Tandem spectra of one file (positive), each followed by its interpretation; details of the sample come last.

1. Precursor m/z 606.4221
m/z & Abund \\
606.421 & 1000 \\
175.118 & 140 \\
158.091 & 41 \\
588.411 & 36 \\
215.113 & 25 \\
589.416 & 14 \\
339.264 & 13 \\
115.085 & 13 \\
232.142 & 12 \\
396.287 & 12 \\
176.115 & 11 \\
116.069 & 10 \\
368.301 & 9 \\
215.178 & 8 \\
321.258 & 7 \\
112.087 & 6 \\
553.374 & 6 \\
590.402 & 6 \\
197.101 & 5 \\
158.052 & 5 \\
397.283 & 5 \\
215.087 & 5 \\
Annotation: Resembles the [M+H]+ spectrum of Arg-DCA (CC(CCC(=O)NC(CCCN=C(N)N)C(=O)O)C1CCC2C3CCC4CC(O)CCC4(C)C3CC(O)C12C, m/z 549.4010); the precursor differs by +C2H3NO. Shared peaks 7, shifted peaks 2. That gives C32H55N5O6 ([M+H]+). The formula is firmer than the structure. Retention time: 263 s.

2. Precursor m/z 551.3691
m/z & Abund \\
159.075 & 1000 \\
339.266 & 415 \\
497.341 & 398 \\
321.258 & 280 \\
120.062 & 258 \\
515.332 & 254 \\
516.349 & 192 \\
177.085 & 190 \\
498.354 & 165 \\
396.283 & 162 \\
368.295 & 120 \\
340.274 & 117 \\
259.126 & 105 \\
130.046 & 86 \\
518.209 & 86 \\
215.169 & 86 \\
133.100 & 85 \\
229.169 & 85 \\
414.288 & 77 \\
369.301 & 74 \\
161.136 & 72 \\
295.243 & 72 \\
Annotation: Ion formula C30H51N2O7+; adduct and structure open. Class: Steroids and steroid derivatives. Retention time: 290 s.

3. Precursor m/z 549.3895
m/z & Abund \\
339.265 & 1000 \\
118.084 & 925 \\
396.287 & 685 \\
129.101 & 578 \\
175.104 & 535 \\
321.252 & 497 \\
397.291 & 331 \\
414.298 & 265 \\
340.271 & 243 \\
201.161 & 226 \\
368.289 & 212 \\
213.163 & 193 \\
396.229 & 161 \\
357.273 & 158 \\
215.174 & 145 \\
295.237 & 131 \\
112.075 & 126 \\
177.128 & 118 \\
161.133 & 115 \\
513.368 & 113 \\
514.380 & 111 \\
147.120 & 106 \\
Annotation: Likely formula C31H52N2O6 ([M+H]+, ion C31H53N2O6+). Class: Steroids and steroid derivatives. Retention time: 317 s.
Chance of each structure for C31H52N2O6 [M+H]+: CC(C)C(NC(=O)CNC(=O)CCC(C)C1CCC2C3C(O)CC4CC(O)CCC4(C)C3CCC12C)C(=O)O (in silico) 0.08; CC(C)C(NC(=O)CNC(=O)CCC(C)C1CCC2C3CC(O)C4CC(O)CCC4(C)C3CCC12C)C(=O)O (in silico) 0.03; none of these 0.89

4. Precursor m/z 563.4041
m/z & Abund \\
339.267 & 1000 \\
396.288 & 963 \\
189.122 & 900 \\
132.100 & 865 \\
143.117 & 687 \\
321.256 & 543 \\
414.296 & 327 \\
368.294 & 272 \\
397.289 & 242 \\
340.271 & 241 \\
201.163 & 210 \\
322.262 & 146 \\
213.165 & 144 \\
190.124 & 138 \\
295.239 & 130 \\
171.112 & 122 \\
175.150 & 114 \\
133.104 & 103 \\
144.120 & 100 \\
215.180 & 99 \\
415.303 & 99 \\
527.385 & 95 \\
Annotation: Likely formula C32H54N2O6 ([M+H]+, ion C32H55N2O6+). Class: Steroids and steroid derivatives. Retention time: 327 s.
Chance of each structure for C32H54N2O6 [M+H]+: CCC(C)C(NC(=O)CNC(=O)CCC(C)C1CCC2C3CCC4CC(O)CCC4(C)C3CC(O)C12C)C(=O)O (in silico) 0.07; CC(C)CC(NC(=O)CNC(=O)CCC(C)C1CCC2C3CCC4CC(O)CCC4(C)C3CC(O)C12C)C(=O)O (in silico) 0.03; none of these 0.90

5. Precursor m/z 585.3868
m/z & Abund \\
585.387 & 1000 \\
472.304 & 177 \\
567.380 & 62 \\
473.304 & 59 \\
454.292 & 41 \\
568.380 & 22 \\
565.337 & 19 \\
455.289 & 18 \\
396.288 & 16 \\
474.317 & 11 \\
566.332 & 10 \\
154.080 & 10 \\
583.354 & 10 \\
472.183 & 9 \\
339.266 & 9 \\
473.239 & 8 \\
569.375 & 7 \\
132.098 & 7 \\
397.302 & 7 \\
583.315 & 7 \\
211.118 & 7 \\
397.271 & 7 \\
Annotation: Likely formula C32H54N2O6 ([M+Na]+, ion C32H54N2NaO6+). Class: Steroids and steroid derivatives. Retention time: 327 s.

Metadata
Source given for the study: animalia
Mass spectrometer: maXis
Preparation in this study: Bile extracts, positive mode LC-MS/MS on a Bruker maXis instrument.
Material: bile
Method: positive mode LC-MS/MS, maXis
Dataset: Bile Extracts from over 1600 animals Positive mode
